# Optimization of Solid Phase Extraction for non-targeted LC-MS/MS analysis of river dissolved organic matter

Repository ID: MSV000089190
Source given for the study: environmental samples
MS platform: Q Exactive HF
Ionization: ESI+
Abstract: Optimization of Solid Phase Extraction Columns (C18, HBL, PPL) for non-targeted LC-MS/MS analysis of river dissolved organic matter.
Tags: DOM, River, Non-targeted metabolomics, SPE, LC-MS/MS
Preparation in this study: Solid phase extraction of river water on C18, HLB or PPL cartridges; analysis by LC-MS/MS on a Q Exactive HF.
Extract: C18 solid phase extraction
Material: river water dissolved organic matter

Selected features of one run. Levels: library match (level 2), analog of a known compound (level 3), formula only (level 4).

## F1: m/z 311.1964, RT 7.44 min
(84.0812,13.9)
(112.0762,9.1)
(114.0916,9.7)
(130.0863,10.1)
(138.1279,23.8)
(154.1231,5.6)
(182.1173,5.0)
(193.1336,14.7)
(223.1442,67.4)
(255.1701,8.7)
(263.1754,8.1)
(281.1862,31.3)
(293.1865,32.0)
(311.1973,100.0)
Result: Ion C16H27N2O4+, likely [M+H]+ of C16H26N2O4; structure open.
Possible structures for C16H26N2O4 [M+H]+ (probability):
- CC(C)CC1C(=O)N2CCCC2C2(O)OC(C(C)C)C(=O)N12 32%
- CC(C)(O)C1COC(C2(C3=NC(C(C)(C)O)CO3)CCC2)=N1 4%
- CCCC(C)C1(CC)C(=O)N(CC2CO2)C(=O)N1CC1CO1 3%
- something else 61%
Peak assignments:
- 84.0812 C5H10N+
- 112.0762 C6H10NO+
- 114.0916 C6H12NO+
- 130.0863 C6H12NO2+
- 138.1279 C9H16N+
- 154.1231 C9H16NO+
- 182.1173 C10H16NO2+
- 193.1336 C11H17N2O+
- 223.1442 C12H19N2O2+ (C4H8O2 lost)
- 255.1701 C13H23N2O3+ (C3H4O lost)
- 263.1754 C15H23N2O2+ (CH4O2 lost)
- 281.1862 C15H25N2O3+ (CH2O lost)
- 293.1865 C16H25N2O3+ (H2O lost)
- 311.1973 C16H27N2O4+ (precursor)

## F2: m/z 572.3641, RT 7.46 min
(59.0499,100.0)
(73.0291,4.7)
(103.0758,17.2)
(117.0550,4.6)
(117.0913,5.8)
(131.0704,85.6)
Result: Ion C26H54NO12+, likely [M+NH4]+ of C26H50O12; structure open.
Peak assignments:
- 59.0499 C3H7O+
- 73.0291 C3H5O2+
- 103.0758 C5H11O2+
- 117.0550 C5H9O3+
- 117.0913 C6H13O2+
- 131.0704 C6H11O3+

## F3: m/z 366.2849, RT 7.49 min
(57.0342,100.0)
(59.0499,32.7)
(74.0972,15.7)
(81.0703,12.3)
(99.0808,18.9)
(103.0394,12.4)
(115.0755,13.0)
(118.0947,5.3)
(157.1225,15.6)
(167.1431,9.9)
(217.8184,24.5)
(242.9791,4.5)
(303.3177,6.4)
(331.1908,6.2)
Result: Ion C18H40NO6+, likely [M+NH4]+ of C18H36O6; structure open.
Possible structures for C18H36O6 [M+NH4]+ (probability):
- C=CCOCC(C)OCC(C)OCC(C)OCC(C)OCC(C)O 38%
- C=CCOC(C)COC(C)COC(C)COC(C)COC(C)CO 17%
- CC1COC(C)COC(C)COC(C)COC(C)COC(C)CO1 16%
- something else 29%
Peak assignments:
- 57.0342 C3H5O+
- 59.0499 C3H7O+
- 81.0703 C6H9+
- 99.0808 C6H11O+
- 103.0394 C4H7O3+
- 115.0755 C6H11O2+
- 157.1225 C9H17O2+
- 167.1431 C11H19O+

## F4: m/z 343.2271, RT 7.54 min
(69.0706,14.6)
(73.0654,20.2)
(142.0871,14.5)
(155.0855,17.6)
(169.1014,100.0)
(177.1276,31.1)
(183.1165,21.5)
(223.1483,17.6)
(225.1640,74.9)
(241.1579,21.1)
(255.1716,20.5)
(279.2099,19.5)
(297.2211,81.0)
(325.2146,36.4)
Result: The ion is C22H31O3+.
Peak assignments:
- 69.0706 C5H9+
- 73.0654 C4H9O+
- 155.0855 C12H11+
- 169.1014 C13H13+
- 177.1276 C12H17O+
- 183.1165 C14H15+
- 223.1483 C17H19+
- 225.1640 C17H21+
- 297.2211 C21H29O+ (CH2O2 lost)

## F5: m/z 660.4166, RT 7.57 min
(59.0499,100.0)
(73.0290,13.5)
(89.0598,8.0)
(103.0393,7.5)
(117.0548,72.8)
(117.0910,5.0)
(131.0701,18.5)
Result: Ion C30H62NO14+, likely [M+NH4]+ of C30H58O14; structure open. Class: Carboxylic acids and derivatives.
Possible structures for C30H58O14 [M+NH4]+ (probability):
- CCOC(=O)CCOCCOCCOCCOCCOCCOCCOCCOCCOCCOCCC(=O)OC(C)(C)C 28%
- CCOC(=O)CCOCCOCCOCCOCCOCCOCCOCCOCCOCCOCCOC1CCCCO1 6%
- CC(C)(C)OC(=O)COCCOCCOCCOCCOCCOCCOCCOCCOCCOCC(=O)OC(C)(C)C 5%
- something else 61%
Peak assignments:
- 59.0499 C3H7O+
- 73.0290 C3H5O2+
- 89.0598 C4H9O2+
- 103.0393 C4H7O3+
- 117.0548 C5H9O3+
- 117.0910 C6H13O2+
- 131.0701 C6H11O3+

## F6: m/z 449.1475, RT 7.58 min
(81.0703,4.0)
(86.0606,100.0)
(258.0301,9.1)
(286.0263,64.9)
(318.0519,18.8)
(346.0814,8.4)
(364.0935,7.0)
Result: Ion C22H26ClN2O6+, likely [M+H]+ of C22H25ClN2O6; structure open.
Possible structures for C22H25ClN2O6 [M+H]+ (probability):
- CCOC(=O)c1c(COCCNC(C)=O)nc(C)c(C(=O)OC)c1-c1ccccc1Cl (in silico) 20%
- something else 80%
Peak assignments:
- 81.0703 C6H9+
- 86.0606 C4H8NO+
- 286.0263 C15H9ClNO3+

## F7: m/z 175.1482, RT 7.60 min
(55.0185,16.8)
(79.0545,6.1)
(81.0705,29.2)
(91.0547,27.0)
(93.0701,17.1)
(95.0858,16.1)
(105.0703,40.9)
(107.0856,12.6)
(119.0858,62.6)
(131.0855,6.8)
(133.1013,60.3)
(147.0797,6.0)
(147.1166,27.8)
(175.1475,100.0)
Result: The ion is C13H19+. May be an in-source fragment.
Peak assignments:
- 79.0545 C6H7+ (C7H12 lost)
- 81.0705 C6H9+ (C7H10 lost)
- 91.0547 C7H7+ (C6H12 lost)
- 93.0701 C7H9+ (C6H10 lost)
- 95.0858 C7H11+ (C6H8 lost)
- 105.0703 C8H9+ (C5H10 lost)
- 107.0856 C8H11+ (C5H8 lost)
- 119.0858 C9H11+ (C4H8 lost)
- 131.0855 C10H11+ (C3H8 lost)
- 133.1013 C10H13+ (C3H6 lost)
- 147.1166 C11H15+ (C2H4 lost)
- 175.1475 C13H19+ (precursor)

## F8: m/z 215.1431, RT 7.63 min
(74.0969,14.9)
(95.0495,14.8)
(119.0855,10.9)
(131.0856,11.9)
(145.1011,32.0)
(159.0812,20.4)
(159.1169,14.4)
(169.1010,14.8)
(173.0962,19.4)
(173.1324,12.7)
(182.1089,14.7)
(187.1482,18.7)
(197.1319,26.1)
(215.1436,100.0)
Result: The ion is C15H19O+.
Peak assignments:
- 95.0495 C6H7O+
- 119.0855 C9H11+ (C6H8O lost)
- 131.0856 C10H11+ (C5H8O lost)
- 145.1011 C11H13+ (C4H6O lost)
- 159.0812 C11H11O+ (C4H8 lost)
- 159.1169 C12H15+ (C3H4O lost)
- 169.1010 C13H13+ (C2H6O lost)
- 173.0962 C12H13O+ (C3H6 lost)
- 173.1324 C13H17+ (C2H2O lost)
- 182.1089 C14H14+•
- 187.1482 C14H19+ (CO lost)
- 197.1319 C15H17+ (H2O lost)
- 215.1436 C15H19O+ (precursor)

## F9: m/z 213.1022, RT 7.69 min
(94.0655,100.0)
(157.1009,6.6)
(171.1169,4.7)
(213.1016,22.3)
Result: 1,3-Diphenylurea, O=C(Nc1ccccc1)Nc1ccccc1; C13H12N2O, [M+H]+. No standard was run. Class: Benzene and substituted derivatives.
Possible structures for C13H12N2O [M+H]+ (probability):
- 1,3-Diphenylurea, O=C(Nc1ccccc1)Nc1ccccc1 96%
- something else 4%
Peak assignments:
- 94.0655 C6H8N+
- 157.1009 C12H13+ (CN2O lost)
- 213.1016 C13H13N2O+ (precursor)

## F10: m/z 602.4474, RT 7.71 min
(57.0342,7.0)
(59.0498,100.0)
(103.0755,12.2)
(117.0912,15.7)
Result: Ion C29H64NO11+, likely [M+NH4]+ of C29H60O11; structure open. Class: Organooxygen compounds.
Possible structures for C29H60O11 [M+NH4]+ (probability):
- CC(O)COC(C)COC(C)COC(C)COC(C)COC(C)COC(C)COC(C)COC(C)COCCO (in silico) 13%
- CC(CO)OCC(C)OCC(C)OCC(C)OCC(C)OCC(C)OCC(C)OCC(C)OCC(C)OCCO (in silico) 9%
- CCOCC(O)COC(C)COC(C)COC(C)COC(C)COC(C)COC(C)COC(C)COC(C)CO 4%
- something else 74%
Peak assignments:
- 57.0342 C3H5O+
- 59.0498 C3H7O+
- 103.0755 C5H11O2+
- 117.0912 C6H13O2+

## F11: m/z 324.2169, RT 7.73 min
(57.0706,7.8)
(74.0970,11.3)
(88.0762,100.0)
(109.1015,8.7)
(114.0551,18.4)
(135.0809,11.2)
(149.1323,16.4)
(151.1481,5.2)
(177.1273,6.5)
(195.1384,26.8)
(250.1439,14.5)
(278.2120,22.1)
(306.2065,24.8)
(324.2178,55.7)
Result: The ion is C18H30NO4+.
Peak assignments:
- 57.0706 C4H9+
- 74.0970 C4H12N+
- 88.0762 C4H10NO+
- 109.1015 C8H13+
- 114.0551 C5H8NO2+
- 135.0809 C9H11O+
- 149.1323 C11H17+
- 151.1481 C11H19+
- 177.1273 C12H17O+
- 195.1384 C12H19O2+
- 250.1439 C14H20NO3+ (C4H10O lost)
- 278.2120 C17H28NO2+ (CH2O2 lost)
- 306.2065 C18H28NO3+ (H2O lost)
- 324.2178 C18H30NO4+ (precursor)

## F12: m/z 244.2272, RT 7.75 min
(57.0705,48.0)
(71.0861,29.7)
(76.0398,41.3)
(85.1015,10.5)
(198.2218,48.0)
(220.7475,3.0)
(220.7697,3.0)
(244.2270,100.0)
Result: Level 2: C14H29NO2 | [M+H]+ | CCCCCCCCCCCCNCC(=O)O Chain, branch and double-bond positions are not determined.
Peak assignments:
- 57.0705 C4H9+
- 71.0861 C5H11+
- 76.0398 C2H6NO2+
- 85.1015 C6H13+
- 198.2218 C13H28N+ (CH2O2 lost)
- 244.2270 C14H30NO2+ (precursor)

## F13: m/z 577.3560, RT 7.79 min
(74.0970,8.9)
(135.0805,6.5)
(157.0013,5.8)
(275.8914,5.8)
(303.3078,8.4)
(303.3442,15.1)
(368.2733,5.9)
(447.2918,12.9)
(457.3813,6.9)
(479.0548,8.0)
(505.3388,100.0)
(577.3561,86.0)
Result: Ion C27H54NaO11+, likely [M+Na]+ of C27H54O11; structure open. This ion alone may not settle the call.
Peak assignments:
- 135.0805 C9H11O+
- 505.3388 C26H49O9+ (CH5NaO2 lost)
- 577.3561 C27H54NaO11+ (precursor)

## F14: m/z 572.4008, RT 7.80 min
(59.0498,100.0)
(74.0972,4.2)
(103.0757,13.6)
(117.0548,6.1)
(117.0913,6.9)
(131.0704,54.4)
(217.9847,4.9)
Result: Ion C27H58NO11+, likely [M+NH4]+ of C27H54O11; structure open.
Possible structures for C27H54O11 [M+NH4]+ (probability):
- CC(O)COC(C)COC(C)COC(C)COC(C)COC(C)COC(C)COC(C)COC(C)C(=O)O (in silico) 10%
- CC(O)COC(C)COC(C)COC(C)C(=O)OC(C)COC(C)COC(C)COC(C)COC(C)CO 8%
- CC(O)COC(C)COC(C)COC(C)COC(C)COC(C)COC(C)COC(C)COCCC(=O)O 7%
- something else 75%
Peak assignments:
- 59.0498 C3H7O+
- 103.0757 C5H11O2+
- 117.0548 C5H9O3+
- 117.0913 C6H13O2+
- 131.0704 C6H11O3+

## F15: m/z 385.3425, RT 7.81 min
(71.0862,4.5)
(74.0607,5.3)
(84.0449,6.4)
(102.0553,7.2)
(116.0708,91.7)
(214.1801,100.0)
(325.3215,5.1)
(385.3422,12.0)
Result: Ion C22H45N2O3+, likely [M+H]+ of C22H44N2O3; structure open. Class: Organonitrogen compounds.
Peak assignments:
- 71.0862 C5H11+
- 74.0607 C3H8NO+
- 84.0449 C4H6NO+
- 102.0553 C4H8NO2+
- 116.0708 C5H10NO2+
- 214.1801 C12H24NO2+
- 325.3215 C20H41N2O+ (C2H4O2 lost)
- 385.3422 C22H45N2O3+ (precursor)

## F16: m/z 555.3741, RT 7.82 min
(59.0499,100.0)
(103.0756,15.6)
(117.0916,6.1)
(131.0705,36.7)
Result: The ion is C27H55O11+.
Peak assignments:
- 59.0499 C3H7O+
- 103.0756 C5H11O2+
- 117.0916 C6H13O2+
- 131.0705 C6H11O3+

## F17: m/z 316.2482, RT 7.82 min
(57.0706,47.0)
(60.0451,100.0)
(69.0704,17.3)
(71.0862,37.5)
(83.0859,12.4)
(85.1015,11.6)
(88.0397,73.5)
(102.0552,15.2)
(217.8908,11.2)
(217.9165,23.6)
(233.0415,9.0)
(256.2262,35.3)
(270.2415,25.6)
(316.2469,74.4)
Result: The ion is C17H34NO4+. Class: Carboxylic acids and derivatives.
Peak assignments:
- 57.0706 C4H9+
- 60.0451 C2H6NO+
- 69.0704 C5H9+
- 71.0862 C5H11+
- 83.0859 C6H11+
- 85.1015 C6H13+
- 88.0397 C3H6NO2+
- 102.0552 C4H8NO2+
- 316.2469 C17H34NO4+ (precursor)

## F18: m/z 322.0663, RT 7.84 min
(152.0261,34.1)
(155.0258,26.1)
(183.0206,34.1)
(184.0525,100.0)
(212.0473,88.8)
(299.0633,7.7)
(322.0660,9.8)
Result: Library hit: Clopidogrel; C16H16ClNO2S; [M+H]+; COC(=O)C(c1ccccc1Cl)N1CCc2sccc2C1.
Peak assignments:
- 152.0261 C8H7ClN+
- 155.0258 C8H8ClO+
- 183.0206 C9H8ClO2+
- 184.0525 C9H11ClNO+
- 212.0473 C10H11ClNO2+
- 322.0660 C16H17ClNO2S+ (precursor)

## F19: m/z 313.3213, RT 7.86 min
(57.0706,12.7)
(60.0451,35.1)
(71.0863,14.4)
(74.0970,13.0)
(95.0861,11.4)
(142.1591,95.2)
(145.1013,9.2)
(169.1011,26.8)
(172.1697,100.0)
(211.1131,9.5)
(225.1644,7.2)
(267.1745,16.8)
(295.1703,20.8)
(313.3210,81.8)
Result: Ion C19H41N2O+, likely [M+H]+ of C19H40N2O; structure open. Class: Carboxylic acids and derivatives.
Peak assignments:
- 57.0706 C4H9+
- 60.0451 C2H6NO+
- 71.0863 C5H11+
- 74.0970 C4H12N+
- 95.0861 C7H11+
- 142.1591 C9H20N+
- 172.1697 C10H22NO+
- 313.3210 C19H41N2O+ (precursor)

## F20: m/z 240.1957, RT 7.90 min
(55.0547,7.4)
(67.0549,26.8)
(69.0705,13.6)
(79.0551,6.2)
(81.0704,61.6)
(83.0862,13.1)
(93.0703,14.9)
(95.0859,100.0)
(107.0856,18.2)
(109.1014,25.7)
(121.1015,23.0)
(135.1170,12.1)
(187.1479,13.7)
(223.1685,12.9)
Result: The ion is C14H26NO2+.
Peak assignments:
- 55.0547 C4H7+
- 67.0549 C5H7+
- 69.0705 C5H9+
- 79.0551 C6H7+
- 81.0704 C6H9+
- 83.0862 C6H11+
- 93.0703 C7H9+
- 95.0859 C7H11+
- 107.0856 C8H11+
- 109.1014 C8H13+
- 121.1015 C9H13+
- 135.1170 C10H15+
- 187.1479 C14H19+ (2 H2O + NH3 lost)
- 223.1685 C14H23O2+ (NH3 lost)

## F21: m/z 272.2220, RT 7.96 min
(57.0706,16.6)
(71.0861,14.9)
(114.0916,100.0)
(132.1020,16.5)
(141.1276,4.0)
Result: Ion C15H30NO3+, likely [M+H]+ of C15H29NO3; structure open. Class: Fatty Acyls.
Possible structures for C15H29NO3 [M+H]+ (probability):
- 6-(7-methyloctanoylamino)hexanoic acid, CC(C)CCCCCC(=O)NCCCCCC(=O)O 10%
- something else 90%
Peak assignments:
- 57.0706 C4H9+
- 71.0861 C5H11+
- 114.0916 C6H12NO+
- 132.1020 C6H14NO2+
- 141.1276 C9H17O+

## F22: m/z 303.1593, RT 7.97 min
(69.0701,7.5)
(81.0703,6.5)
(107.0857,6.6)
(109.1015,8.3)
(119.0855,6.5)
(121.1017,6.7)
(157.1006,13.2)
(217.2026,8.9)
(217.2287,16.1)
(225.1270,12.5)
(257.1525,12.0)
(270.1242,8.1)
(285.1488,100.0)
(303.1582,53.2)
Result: The ion is C18H23O4+.
Peak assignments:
- 69.0701 C5H9+
- 81.0703 C6H9+
- 107.0857 C8H11+
- 109.1015 C8H13+
- 119.0855 C9H11+
- 121.1017 C9H13+
- 157.1006 C12H13+
- 225.1270 C16H17O+ (C2H6O3 lost)
- 285.1488 C18H21O3+ (H2O lost)
- 303.1582 C18H23O4+ (precursor)

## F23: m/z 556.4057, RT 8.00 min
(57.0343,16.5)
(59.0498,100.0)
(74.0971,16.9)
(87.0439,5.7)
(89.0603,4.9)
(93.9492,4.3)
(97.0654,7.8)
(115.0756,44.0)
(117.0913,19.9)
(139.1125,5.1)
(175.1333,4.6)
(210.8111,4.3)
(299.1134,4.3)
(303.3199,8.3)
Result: Ion C27H58NO10+, likely [M+NH4]+ of C27H54O10; structure open. Class: Organooxygen compounds.
Possible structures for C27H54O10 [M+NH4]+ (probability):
- CC(O)COC(C)COC(C)COC(C)COC(C)COC(C)COC(C)COC(C)COCC1CO1 (in silico) 11%
- CC(CO)OCC(C)OCC(C)OCC(C)OCC(C)OCC(C)OCC(C)OCC(C)OCC1CO1 (in silico) 3%
- something else 86%
Peak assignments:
- 57.0343 C3H5O+
- 59.0498 C3H7O+
- 87.0439 C4H7O2+
- 89.0603 C4H9O2+
- 97.0654 C6H9O+
- 115.0756 C6H11O2+
- 117.0913 C6H13O2+
- 139.1125 C9H15O+
- 175.1333 C9H19O3+

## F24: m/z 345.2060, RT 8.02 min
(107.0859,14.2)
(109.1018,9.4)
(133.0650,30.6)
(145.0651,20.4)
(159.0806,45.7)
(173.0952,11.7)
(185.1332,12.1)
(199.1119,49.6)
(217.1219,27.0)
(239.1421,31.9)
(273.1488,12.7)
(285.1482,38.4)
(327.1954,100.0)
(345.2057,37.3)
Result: Ion C21H29O4+, likely [M+H]+ of C21H28O4; structure open.
Possible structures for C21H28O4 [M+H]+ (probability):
- Methyl 15-hydroxy-7-oxodehydroabietate, COC(=O)C1(C)CCCC2(C)c3ccc(C(C)(C)O)cc3C(=O)CC12 8%
- CC(C)c1cc2c(cc1C(=O)O)C1(C)CCCC(C)(C(=O)O)C1CC2 7%
- CC12CCC3c4ccc(O)cc4CCC3C1C(CCC(=O)O)CC2O 4%
- CCC(C)(O)c1ccc2c(c1)C(=O)CC1C(C)(C(=O)O)CCCC21C (in silico) 3%
- something else 78%
Peak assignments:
- 107.0859 C8H11+
- 109.1018 C8H13+
- 133.0650 C9H9O+
- 145.0651 C10H9O+
- 159.0806 C11H11O+
- 173.0952 C12H13O+
- 185.1332 C14H17+
- 199.1119 C14H15O+
- 217.1219 C14H17O2+
- 273.1488 C17H21O3+ (C4H8O lost)
- 285.1482 C18H21O3+ (C3H8O lost)
- 327.1954 C21H27O3+ (H2O lost)
- 345.2057 C21H29O4+ (precursor)

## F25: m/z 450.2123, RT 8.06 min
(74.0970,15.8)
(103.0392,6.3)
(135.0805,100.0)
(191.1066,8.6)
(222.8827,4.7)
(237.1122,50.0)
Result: The ion is C23H32NO8+.
Peak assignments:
- 74.0970 C4H12N+
- 103.0392 C4H7O3+
- 135.0805 C9H11O+
- 191.1066 C12H15O2+
- 237.1122 C13H17O4+

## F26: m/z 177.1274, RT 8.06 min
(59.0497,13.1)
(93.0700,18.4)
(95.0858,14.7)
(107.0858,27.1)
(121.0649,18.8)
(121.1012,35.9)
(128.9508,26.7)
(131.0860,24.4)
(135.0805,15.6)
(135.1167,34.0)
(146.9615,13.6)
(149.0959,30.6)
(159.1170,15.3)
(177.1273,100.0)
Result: The ion is C12H17O+. May be an in-source fragment.
Peak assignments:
- 59.0497 C3H7O+
- 93.0700 C7H9+ (C5H8O lost)
- 95.0858 C7H11+ (C5H6O lost)
- 107.0858 C8H11+ (C4H6O lost)
- 121.0649 C8H9O+ (C4H8 lost)
- 121.1012 C9H13+ (C3H4O lost)
- 131.0860 C10H11+ (C2H6O lost)
- 135.0805 C9H11O+ (C3H6 lost)
- 135.1167 C10H15+ (C2H2O lost)
- 149.0959 C10H13O+ (C2H4 lost)
- 159.1170 C12H15+ (H2O lost)
- 177.1273 C12H17O+ (precursor)

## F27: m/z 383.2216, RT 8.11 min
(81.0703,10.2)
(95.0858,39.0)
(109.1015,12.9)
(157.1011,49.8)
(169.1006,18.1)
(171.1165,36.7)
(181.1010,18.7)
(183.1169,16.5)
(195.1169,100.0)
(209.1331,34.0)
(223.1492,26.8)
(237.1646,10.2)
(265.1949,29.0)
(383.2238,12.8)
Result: The ion is C24H31O4+. Class: Prenol lipids.
Peak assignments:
- 81.0703 C6H9+
- 95.0858 C7H11+
- 109.1015 C8H13+
- 157.1011 C12H13+
- 169.1006 C13H13+
- 171.1165 C13H15+
- 181.1010 C14H13+
- 183.1169 C14H15+
- 195.1169 C15H15+
- 209.1331 C16H17+
- 223.1492 C17H19+
- 237.1646 C18H21+
- 265.1949 C20H25+
- 383.2238 C24H31O4+ (precursor)

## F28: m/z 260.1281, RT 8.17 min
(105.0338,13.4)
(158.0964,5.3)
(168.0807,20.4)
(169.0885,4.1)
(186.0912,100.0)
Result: Ion C15H18NO3+, likely [M+H]+ of C15H17NO3; structure open.
Peak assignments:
- 105.0338 C7H5O+
- 158.0964 C11H12N+
- 168.0807 C12H10N+ (C3H8O3 lost)
- 186.0912 C12H12NO+ (C3H6O2 lost)

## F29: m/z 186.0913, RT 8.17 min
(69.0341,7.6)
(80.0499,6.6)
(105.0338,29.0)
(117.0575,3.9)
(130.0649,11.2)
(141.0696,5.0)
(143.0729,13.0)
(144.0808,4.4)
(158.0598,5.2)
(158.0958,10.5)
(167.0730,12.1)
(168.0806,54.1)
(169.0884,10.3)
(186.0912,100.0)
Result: The ion is C12H12NO+.
Peak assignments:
- 69.0341 C4H5O+
- 80.0499 C5H6N+
- 105.0338 C7H5O+ (C5H7N lost)
- 130.0649 C9H8N+ (C3H4O lost)
- 141.0696 C11H9+ (CH3NO lost)
- 143.0729 C10H9N+•
- 144.0808 C10H10N+ (C2H2O lost)
- 158.0598 C10H8NO+ (C2H4 lost)
- 158.0958 C11H12N+ (CO lost)
- 167.0730 C12H9N+•
- 168.0806 C12H10N+ (H2O lost)
- 169.0884 C12H11N+•
- 186.0912 C12H12NO+ (precursor)

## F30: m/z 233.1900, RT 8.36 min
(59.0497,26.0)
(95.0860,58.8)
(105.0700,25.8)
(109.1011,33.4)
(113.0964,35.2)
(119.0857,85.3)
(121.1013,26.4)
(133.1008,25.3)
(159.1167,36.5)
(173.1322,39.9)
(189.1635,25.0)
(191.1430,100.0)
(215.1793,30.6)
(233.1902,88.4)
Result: The ion is C16H25O+.
Peak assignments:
- 59.0497 C3H7O+
- 95.0860 C7H11+
- 105.0700 C8H9+
- 109.1011 C8H13+
- 113.0964 C7H13O+
- 119.0857 C9H11+
- 121.1013 C9H13+
- 133.1008 C10H13+
- 159.1167 C12H15+ (C4H10O lost)
- 173.1322 C13H17+ (C3H8O lost)
- 189.1635 C14H21+ (C2H4O lost)
- 191.1430 C13H19O+ (C3H6 lost)
- 215.1793 C16H23+ (H2O lost)
- 233.1902 C16H25O+ (precursor)

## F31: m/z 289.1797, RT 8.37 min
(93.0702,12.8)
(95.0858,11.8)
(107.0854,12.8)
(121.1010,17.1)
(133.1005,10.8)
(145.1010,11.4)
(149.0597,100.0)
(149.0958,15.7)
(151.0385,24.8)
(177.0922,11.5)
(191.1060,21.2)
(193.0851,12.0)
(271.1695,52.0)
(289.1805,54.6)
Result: The ion is C18H25O3+.
Peak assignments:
- 93.0702 C7H9+
- 95.0858 C7H11+
- 107.0854 C8H11+
- 121.1010 C9H13+
- 133.1005 C10H13+
- 145.1010 C11H13+
- 149.0597 C9H9O2+
- 149.0958 C10H13O+
- 151.0385 C8H7O3+
- 191.1060 C12H15O2+ (C6H10O lost)
- 193.0851 C11H13O3+ (C7H12 lost)
- 271.1695 C18H23O2+ (H2O lost)
- 289.1805 C18H25O3+ (precursor)

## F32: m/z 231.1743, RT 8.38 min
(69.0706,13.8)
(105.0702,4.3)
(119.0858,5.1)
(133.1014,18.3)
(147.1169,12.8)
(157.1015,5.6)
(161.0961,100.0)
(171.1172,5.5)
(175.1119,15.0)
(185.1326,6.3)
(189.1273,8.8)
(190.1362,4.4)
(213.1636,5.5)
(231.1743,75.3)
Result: The ion is C16H23O+.
Peak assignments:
- 69.0706 C5H9+
- 105.0702 C8H9+
- 119.0858 C9H11+
- 133.1014 C10H13+ (C6H10O lost)
- 147.1169 C11H15+ (C5H8O lost)
- 157.1015 C12H13+ (C4H10O lost)
- 161.0961 C11H13O+ (C5H10 lost)
- 171.1172 C13H15+ (C3H8O lost)
- 175.1119 C12H15O+ (C4H8 lost)
- 185.1326 C14H17+ (C2H6O lost)
- 189.1273 C13H17O+ (C3H6 lost)
- 213.1636 C16H21+ (H2O lost)
- 231.1743 C16H23O+ (precursor)

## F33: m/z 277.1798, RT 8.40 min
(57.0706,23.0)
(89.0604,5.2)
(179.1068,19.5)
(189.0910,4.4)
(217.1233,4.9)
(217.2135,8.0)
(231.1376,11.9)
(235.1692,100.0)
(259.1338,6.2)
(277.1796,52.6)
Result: The ion is C17H25O3+.
Peak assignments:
- 57.0706 C4H9+
- 179.1068 C11H15O2+ (C6H10O lost)
- 189.0910 C12H13O2+ (C5H12O lost)
- 217.1233 C14H17O2+ (C3H8O lost)
- 231.1376 C15H19O2+ (C2H6O lost)
- 235.1692 C15H23O2+ (C2H2O lost)
- 277.1796 C17H25O3+ (precursor)
